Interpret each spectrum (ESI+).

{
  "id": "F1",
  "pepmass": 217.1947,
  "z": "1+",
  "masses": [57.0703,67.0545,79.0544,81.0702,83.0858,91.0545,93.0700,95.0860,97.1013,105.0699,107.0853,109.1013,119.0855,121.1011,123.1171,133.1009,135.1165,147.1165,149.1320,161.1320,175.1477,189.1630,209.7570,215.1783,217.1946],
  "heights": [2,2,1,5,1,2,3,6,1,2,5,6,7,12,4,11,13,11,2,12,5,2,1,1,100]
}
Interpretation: The ion is C16H25+. Confidence 1.00. It comes off at 645 s.
Peak assignments: 57.0703 C4H9+; 67.0545 C5H7+; 79.0544 C6H7+; 81.0702 C6H9+; 83.0858 C6H11+; 91.0545 C7H7+; 93.0700 C7H9+; 95.0860 C7H11+; 97.1013 C7H13+; 105.0699 C8H9+; 107.0853 C8H11+; 109.1013 C8H13+; 119.0855 C9H11+ loss of C7H14; 121.1011 C9H13+ loss of C7H12; 123.1171 C9H15+ loss of C7H10; 133.1009 C10H13+ loss of C6H12; 135.1165 C10H15+ loss of C6H10; 147.1165 C11H15+ loss of C5H10; 149.1320 C11H17+ loss of C5H8; 161.1320 C12H17+ loss of C4H8; 175.1477 C13H19+ loss of C3H6; 189.1630 C14H21+ loss of C2H4; 217.1946 precursor

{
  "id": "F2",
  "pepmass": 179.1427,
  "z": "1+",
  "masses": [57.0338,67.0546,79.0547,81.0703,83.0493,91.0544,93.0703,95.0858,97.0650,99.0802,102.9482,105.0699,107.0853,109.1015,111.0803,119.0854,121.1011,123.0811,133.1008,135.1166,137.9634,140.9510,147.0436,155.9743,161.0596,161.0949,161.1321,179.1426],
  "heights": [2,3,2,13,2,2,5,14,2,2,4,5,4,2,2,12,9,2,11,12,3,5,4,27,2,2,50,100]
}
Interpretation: The ion is C12H19O+. Confidence 1.00. It comes off at 645 s.
Peak assignments: 57.0338 C3H5O+; 67.0546 C5H7+; 79.0547 C6H7+; 81.0703 C6H9+ loss of C6H10O; 91.0544 C7H7+ loss of C5H12O; 93.0703 C7H9+ loss of C5H10O; 95.0858 C7H11+ loss of C5H8O; 97.0650 C6H9O+ loss of C6H10; 105.0699 C8H9+ loss of C4H10O; 107.0853 C8H11+ loss of C4H8O; 119.0854 C9H11+ loss of C3H8O; 121.1011 C9H13+ loss of C3H6O; 133.1008 C10H13+ loss of C2H6O; 135.1166 C10H15+ loss of C2H4O; 161.1321 C12H17+ loss of H2O; 179.1426 precursor

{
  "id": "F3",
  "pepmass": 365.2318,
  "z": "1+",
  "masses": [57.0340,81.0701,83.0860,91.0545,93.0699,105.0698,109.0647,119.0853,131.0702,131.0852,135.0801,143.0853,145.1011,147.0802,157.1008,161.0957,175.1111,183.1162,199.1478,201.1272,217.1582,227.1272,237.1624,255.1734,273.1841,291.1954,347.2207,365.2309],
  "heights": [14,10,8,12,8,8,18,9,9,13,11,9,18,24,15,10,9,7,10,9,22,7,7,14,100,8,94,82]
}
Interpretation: The ion is C21H33O5+. Confidence 1.00. It comes off at 649 s.
Peak assignments: 57.0340 C3H5O+; 81.0701 C6H9+; 83.0860 C6H11+; 91.0545 C7H7+; 93.0699 C7H9+; 105.0698 C8H9+; 109.0647 C7H9O+; 119.0853 C9H11+; 131.0702 C6H11O3+; 131.0852 C10H11+; 135.0801 C9H11O+; 143.0853 C11H11+; 145.1011 C11H13+; 147.0802 C10H11O+; 157.1008 C12H13+; 161.0957 C11H13O+; 175.1111 C12H15O+; 183.1162 C14H15+; 199.1478 C15H19+; 201.1272 C14H17O+; 217.1582 C15H21O+; 227.1272 C12H19O4+; 255.1734 C18H23O+; 273.1841 C18H25O2+ loss of C3H8O3; 291.1954 C18H27O3+ loss of C3H6O2; 347.2207 C21H31O4+ loss of H2O; 365.2309 precursor

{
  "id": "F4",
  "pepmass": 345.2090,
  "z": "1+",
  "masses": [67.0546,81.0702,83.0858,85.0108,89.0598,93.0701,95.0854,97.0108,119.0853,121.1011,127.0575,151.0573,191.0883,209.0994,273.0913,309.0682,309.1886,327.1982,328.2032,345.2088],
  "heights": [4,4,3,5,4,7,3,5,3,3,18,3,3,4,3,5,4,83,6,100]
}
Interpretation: Formula only (level 4): C18H32O4S, [M+H]+. It comes off at 652 s.
Peak assignments: 67.0546 C5H7+; 81.0702 C6H9+; 85.0108 C4H5S+; 93.0701 C7H9+; 95.0854 C7H11+; 97.0108 C5H5S+; 127.0575 C7H11S+; 151.0573 C9H11S+; 309.1886 C18H29O2S+ loss of 2 H2O; 327.1982 C18H31O3S+ loss of H2O; 345.2088 precursor

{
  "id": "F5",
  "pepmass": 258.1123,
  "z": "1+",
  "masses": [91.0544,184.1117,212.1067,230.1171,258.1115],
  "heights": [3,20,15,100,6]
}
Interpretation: C15H16NO3+; most likely C15H15NO3 as [M+H]+. No structure assigned. Confidence 0.83. It comes off at 654 s.
Possible structures for C15H15NO3 [M+H]+ (probability): 3-(3-formyl-2,5-dimethylpyrrol-1-yl)-4-methylbenzoic acid, Cc1ccc(C(=O)O)cc1-n1c(C)cc(C=O)c1C (0.09); Cc1ccc(C=O)n1C(Cc1ccccc1)C(=O)O (in silico) (0.06); something else (0.85)
Peak assignments: 184.1117 C13H14N+ loss of C2H2O3; 212.1067 C14H14NO+ loss of CH2O2; 230.1171 C14H16NO2+ loss of CO; 258.1115 precursor

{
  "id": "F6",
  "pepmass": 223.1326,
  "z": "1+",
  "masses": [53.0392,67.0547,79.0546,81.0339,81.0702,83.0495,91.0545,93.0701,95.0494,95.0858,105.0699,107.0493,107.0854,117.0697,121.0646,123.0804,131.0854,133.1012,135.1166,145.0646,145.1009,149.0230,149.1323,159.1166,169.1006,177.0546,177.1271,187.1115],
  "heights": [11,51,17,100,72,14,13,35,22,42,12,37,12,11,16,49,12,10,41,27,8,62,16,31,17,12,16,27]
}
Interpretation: The ion is C13H19O3+. Confidence 1.00. It comes off at 657 s.
Peak assignments: 53.0392 C4H5+; 67.0547 C5H7+; 79.0546 C6H7+; 81.0339 C5H5O+; 81.0702 C6H9+; 83.0495 C5H7O+; 91.0545 C7H7+; 93.0701 C7H9+; 95.0494 C6H7O+; 95.0858 C7H11+; 105.0699 C8H9+; 107.0493 C7H7O+; 107.0854 C8H11+; 117.0697 C9H9+; 121.0646 C8H9O+; 123.0804 C8H11O+; 131.0854 C10H11+ loss of C3H8O3; 133.1012 C10H13+ loss of C3H6O3; 135.1166 C10H15+ loss of C3H4O3; 145.0646 C10H9O+ loss of C3H10O2; 145.1009 C11H13+ loss of C2H6O3; 149.1323 C11H17+ loss of C2H2O3; 159.1166 C12H15+ loss of CH2O2 + H2O; 169.1006 C13H13+ loss of 3 H2O; 177.1271 C12H17O+ loss of CH2O2; 187.1115 C13H15O+ loss of 2 H2O

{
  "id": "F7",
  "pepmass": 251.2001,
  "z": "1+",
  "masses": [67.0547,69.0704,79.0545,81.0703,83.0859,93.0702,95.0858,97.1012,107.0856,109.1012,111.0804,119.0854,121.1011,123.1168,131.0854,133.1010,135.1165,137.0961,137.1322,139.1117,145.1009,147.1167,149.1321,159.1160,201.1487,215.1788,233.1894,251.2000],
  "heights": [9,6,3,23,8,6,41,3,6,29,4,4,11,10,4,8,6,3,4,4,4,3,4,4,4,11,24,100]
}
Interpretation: The ion is C16H27O2+. Confidence 1.00. It comes off at 668 s.
Peak assignments: 67.0547 C5H7+; 69.0704 C5H9+; 79.0545 C6H7+; 81.0703 C6H9+; 83.0859 C6H11+; 93.0702 C7H9+; 95.0858 C7H11+; 97.1012 C7H13+; 107.0856 C8H11+; 109.1012 C8H13+; 111.0804 C7H11O+; 119.0854 C9H11+; 121.1011 C9H13+; 123.1168 C9H15+; 131.0854 C10H11+; 133.1010 C10H13+; 135.1165 C10H15+; 137.0961 C9H13O+; 137.1322 C10H17+; 139.1117 C9H15O+; 147.1167 C11H15+; 149.1321 C11H17+; 215.1788 C16H23+ loss of 2 H2O; 233.1894 C16H25O+ loss of H2O; 251.2000 precursor

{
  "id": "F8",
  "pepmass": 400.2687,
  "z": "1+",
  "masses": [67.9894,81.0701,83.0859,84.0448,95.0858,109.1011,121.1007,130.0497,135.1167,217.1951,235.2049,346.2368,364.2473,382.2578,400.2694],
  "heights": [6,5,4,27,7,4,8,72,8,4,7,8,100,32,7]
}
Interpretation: The ion is C21H38NO6+. Confidence 0.99. It comes off at 668 s.
Possible structures for C21H37NO6 [M+H]+ (probability): O=C(O)C1CCC(=O)N1C(=O)CCCCCCCCCCCCCC(O)CO (in silico) (0.04); CCCCCCC(O)C(O)CCCCCCCC(=O)N1C(=O)CCC1C(=O)O (in silico) (0.04); O=C(O)C1CCC(=O)N1C(=O)CCCCCCCCC(O)CCCCCCO (in silico) (0.03); something else (0.89)
Peak assignments: 81.0701 C6H9+; 84.0448 C4H6NO+; 95.0858 C7H11+; 109.1011 C8H13+; 121.1007 C9H13+; 130.0497 C5H8NO3+; 135.1167 C10H15+; 235.2049 C16H27O+; 346.2368 C21H32NO3+ loss of 3 H2O; 364.2473 C21H34NO4+ loss of 2 H2O; 382.2578 C21H36NO5+ loss of H2O; 400.2694 precursor

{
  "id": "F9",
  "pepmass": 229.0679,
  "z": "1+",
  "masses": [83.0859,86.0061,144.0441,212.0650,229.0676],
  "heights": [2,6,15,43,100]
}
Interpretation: No annotation. It comes off at 670 s.

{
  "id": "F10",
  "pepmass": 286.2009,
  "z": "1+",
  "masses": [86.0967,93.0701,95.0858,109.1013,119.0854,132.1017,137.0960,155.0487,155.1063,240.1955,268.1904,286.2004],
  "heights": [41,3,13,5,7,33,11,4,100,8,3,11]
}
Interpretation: The ion is C15H28NO4+. Confidence 1.00. It comes off at 688 s.
Peak assignments: 86.0967 C5H12N+; 95.0858 C7H11+; 109.1013 C8H13+; 119.0854 C9H11+; 132.1017 C6H14NO2+; 137.0960 C9H13O+; 155.1063 C9H15O2+; 240.1955 C14H26NO2+ loss of CH2O2; 286.2004 precursor

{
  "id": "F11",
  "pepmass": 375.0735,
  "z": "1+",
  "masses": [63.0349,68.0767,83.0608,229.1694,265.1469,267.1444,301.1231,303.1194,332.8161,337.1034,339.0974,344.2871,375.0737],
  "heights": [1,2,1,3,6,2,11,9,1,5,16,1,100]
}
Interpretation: Not annotated. It comes off at 720 s.

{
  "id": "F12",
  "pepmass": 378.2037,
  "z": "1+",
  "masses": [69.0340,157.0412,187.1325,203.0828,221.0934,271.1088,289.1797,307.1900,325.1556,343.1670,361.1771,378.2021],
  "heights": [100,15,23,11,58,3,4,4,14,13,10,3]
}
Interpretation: No annotation. It comes off at 724 s.

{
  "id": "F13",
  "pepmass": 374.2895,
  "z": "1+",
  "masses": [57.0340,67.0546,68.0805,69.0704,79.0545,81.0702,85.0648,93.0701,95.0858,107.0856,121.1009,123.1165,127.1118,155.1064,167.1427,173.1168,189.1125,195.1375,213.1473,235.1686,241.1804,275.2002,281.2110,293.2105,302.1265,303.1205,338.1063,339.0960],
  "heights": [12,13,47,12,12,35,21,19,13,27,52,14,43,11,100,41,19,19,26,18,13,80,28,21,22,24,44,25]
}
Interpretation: The ion is C20H40NO5+. Confidence 0.95. It comes off at 725 s.
Peak assignments: 57.0340 C3H5O+; 67.0546 C5H7+; 69.0704 C5H9+; 79.0545 C6H7+; 81.0702 C6H9+; 85.0648 C5H9O+; 93.0701 C7H9+; 95.0858 C7H11+; 107.0856 C8H11+; 121.1009 C9H13+; 123.1165 C9H15+; 127.1118 C8H15O+; 155.1064 C9H15O2+; 167.1427 C11H19O+; 173.1168 C9H17O3+; 189.1125 C9H17O4+; 195.1375 C12H19O2+; 241.1804 C14H25O3+; 275.2002 C18H27O2+ loss of C2H13NO3; 281.2110 C17H29O3+ loss of C3H11NO2; 293.2105 C18H29O3+ loss of C2H11NO2

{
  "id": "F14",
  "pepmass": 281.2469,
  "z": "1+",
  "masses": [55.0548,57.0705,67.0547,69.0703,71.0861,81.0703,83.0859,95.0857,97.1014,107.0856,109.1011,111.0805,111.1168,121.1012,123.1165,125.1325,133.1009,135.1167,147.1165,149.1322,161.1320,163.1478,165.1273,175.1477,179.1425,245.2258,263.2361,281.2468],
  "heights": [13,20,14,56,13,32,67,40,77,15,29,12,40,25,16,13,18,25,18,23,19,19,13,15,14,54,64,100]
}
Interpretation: The ion is C18H33O2+. Confidence 1.00. It comes off at 731 s.
Peak assignments: 55.0548 C4H7+; 57.0705 C4H9+; 67.0547 C5H7+; 69.0703 C5H9+; 71.0861 C5H11+; 81.0703 C6H9+; 83.0859 C6H11+; 95.0857 C7H11+; 97.1014 C7H13+; 107.0856 C8H11+; 109.1011 C8H13+; 111.0805 C7H11O+; 111.1168 C8H15+; 121.1012 C9H13+; 123.1165 C9H15+; 125.1325 C9H17+; 133.1009 C10H13+; 135.1167 C10H15+; 147.1165 C11H15+; 149.1322 C11H17+; 163.1478 C12H19+; 165.1273 C11H17O+; 179.1425 C12H19O+; 245.2258 C18H29+ loss of 2 H2O; 263.2361 C18H31O+ loss of H2O; 281.2468 precursor

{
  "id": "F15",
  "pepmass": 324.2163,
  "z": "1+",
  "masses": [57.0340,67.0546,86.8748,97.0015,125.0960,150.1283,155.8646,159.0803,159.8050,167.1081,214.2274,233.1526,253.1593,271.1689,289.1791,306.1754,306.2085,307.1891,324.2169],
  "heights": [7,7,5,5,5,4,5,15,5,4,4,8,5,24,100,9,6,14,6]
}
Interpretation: C18H30NO4+; most likely C18H26O4 as [M+NH4]+. No structure assigned. Confidence 0.94. It comes off at 735 s.
Peak assignments: 57.0340 C3H5O+; 67.0546 C5H7+; 125.0960 C8H13O+; 150.1283 C10H16N+; 159.0803 C11H11O+; 233.1526 C15H21O2+ loss of C3H9NO2; 253.1593 C18H21O+ loss of H9NO3; 271.1689 C18H23O2+ loss of 2 H2O + NH3; 289.1791 C18H25O3+ loss of H2O + NH3; 307.1891 C18H27O4+ loss of NH3; 324.2169 precursor

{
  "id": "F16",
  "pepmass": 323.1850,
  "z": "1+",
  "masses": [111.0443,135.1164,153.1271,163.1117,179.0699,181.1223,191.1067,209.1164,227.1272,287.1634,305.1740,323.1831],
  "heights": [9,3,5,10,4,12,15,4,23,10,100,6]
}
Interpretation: C18H27O5+; most likely C18H26O5 as [M+H]+. No structure assigned. Confidence 0.86. It comes off at 737 s.
Peak assignments: 111.0443 C6H7O2+; 153.1271 C10H17O+; 163.1117 C11H15O+; 179.0699 C10H11O3+; 181.1223 C11H17O2+; 191.1067 C12H15O2+; 227.1272 C12H19O4+ loss of C6H8O; 287.1634 C18H23O3+ loss of 2 H2O; 305.1740 C18H25O4+ loss of H2O; 323.1831 precursor

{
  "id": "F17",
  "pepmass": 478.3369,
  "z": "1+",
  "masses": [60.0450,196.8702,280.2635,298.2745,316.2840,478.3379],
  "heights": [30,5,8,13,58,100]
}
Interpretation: C24H48NO8+; most likely C24H47NO8 as [M+H]+. No structure assigned. Confidence 0.97. It comes off at 746 s.
Peak assignments: 60.0450 C2H6NO+; 280.2635 C18H34NO+; 298.2745 C18H36NO2+; 316.2840 C18H38NO3+; 478.3379 precursor

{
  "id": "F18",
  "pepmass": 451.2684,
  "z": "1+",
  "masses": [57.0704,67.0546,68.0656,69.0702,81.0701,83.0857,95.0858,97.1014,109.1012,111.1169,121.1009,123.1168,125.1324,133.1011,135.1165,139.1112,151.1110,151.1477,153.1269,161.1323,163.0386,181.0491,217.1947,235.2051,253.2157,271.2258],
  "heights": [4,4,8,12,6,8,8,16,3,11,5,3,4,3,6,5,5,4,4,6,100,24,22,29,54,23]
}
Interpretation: C25H39O7+; most likely C25H38O7 as [M+H]+. No structure assigned. Confidence 0.99. It comes off at 748 s.
Possible structures for C25H38O7 [M+H]+ (probability): O=C(O)CCCCCCCCC(CCCCCCO)OC(=O)C=Cc1ccc(O)c(O)c1 (in silico) (0.11); something else (0.89)
Peak assignments: 69.0702 C5H9+; 81.0701 C6H9+; 83.0857 C6H11+; 95.0858 C7H11+; 97.1014 C7H13+; 111.1169 C8H15+; 121.1009 C9H13+; 125.1324 C9H17+; 135.1165 C10H15+; 139.1112 C9H15O+; 151.1110 C10H15O+; 161.1323 C12H17+; 163.0386 C9H7O3+; 181.0491 C9H9O4+; 217.1947 C16H25+; 235.2051 C16H27O+; 253.2157 C16H29O2+; 271.2258 C16H31O3+

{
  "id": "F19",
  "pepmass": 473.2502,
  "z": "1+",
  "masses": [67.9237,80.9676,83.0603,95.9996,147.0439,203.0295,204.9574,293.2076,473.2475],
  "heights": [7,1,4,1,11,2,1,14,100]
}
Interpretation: Unassigned. It comes off at 751 s.

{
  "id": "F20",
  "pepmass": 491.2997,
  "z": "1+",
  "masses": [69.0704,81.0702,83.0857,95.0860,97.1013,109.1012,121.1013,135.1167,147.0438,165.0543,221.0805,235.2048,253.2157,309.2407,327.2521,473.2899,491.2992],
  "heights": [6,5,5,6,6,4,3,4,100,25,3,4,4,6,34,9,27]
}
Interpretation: The ion is C28H43O7+. Confidence 0.99. It comes off at 751 s.
Peak assignments: 69.0704 C5H9+; 81.0702 C6H9+; 83.0857 C6H11+; 95.0860 C7H11+; 97.1013 C7H13+; 135.1167 C10H15+; 147.0438 C9H7O2+; 165.0543 C9H9O3+; 235.2048 C16H27O+; 327.2521 C19H35O4+; 473.2899 C28H41O6+ loss of H2O; 491.2992 precursor

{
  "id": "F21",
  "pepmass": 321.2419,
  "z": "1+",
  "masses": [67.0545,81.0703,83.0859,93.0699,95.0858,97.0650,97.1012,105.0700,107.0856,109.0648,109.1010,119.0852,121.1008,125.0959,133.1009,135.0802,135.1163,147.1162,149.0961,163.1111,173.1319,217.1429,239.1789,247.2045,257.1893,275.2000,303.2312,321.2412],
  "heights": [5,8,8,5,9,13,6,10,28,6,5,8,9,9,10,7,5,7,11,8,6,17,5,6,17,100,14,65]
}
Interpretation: The ion is C20H33O3+. Confidence 1.00. It comes off at 752 s.
Peak assignments: 67.0545 C5H7+; 81.0703 C6H9+; 83.0859 C6H11+; 93.0699 C7H9+; 95.0858 C7H11+; 97.0650 C6H9O+; 97.1012 C7H13+; 105.0700 C8H9+; 107.0856 C8H11+; 109.0648 C7H9O+; 109.1010 C8H13+; 119.0852 C9H11+; 121.1008 C9H13+; 125.0959 C8H13O+; 133.1009 C10H13+; 135.0802 C9H11O+; 135.1163 C10H15+; 147.1162 C11H15+; 149.0961 C10H13O+; 163.1111 C11H15O+; 173.1319 C13H17+; 239.1789 C18H23+ loss of C2H10O3; 247.2045 C17H27O+ loss of C3H6O2; 257.1893 C18H25O+ loss of C2H8O2; 275.2000 C18H27O2+ loss of C2H6O; 303.2312 C20H31O2+ loss of H2O; 321.2412 precursor

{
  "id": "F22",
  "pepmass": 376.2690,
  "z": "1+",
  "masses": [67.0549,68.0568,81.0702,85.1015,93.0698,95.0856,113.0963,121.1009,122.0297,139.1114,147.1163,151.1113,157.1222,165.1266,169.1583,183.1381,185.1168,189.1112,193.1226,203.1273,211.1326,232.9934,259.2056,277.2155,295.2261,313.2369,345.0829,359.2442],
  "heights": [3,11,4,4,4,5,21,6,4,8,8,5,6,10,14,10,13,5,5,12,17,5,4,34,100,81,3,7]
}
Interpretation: The ion is C19H38NO6+. Confidence 0.98. It comes off at 779 s.
Peak assignments: 81.0702 C6H9+; 85.1015 C6H13+; 95.0856 C7H11+; 113.0963 C7H13O+; 121.1009 C9H13+; 139.1114 C9H15O+; 147.1163 C11H15+; 151.1113 C10H15O+; 157.1222 C9H17O2+; 165.1266 C11H17O+; 169.1583 C11H21O+; 183.1381 C11H19O2+; 185.1168 C10H17O3+; 189.1112 C9H17O4+; 193.1226 C12H17O2+; 203.1273 C10H19O4+; 277.2155 C18H29O2+ loss of CH9NO4; 295.2261 C18H31O3+ loss of CH7NO3; 313.2369 C18H33O4+ loss of CH5NO2

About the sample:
Sample origin: Solanum asperum
MS platform: Q Exactive Plus
Preparation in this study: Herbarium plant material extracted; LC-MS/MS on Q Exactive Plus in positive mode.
Material: herbarium plant specimen
Method: positive mode, Q Exactive Plus
Project: RFA Herbarium Solanum samples 2018
Keywords: Solanum, Herbarium
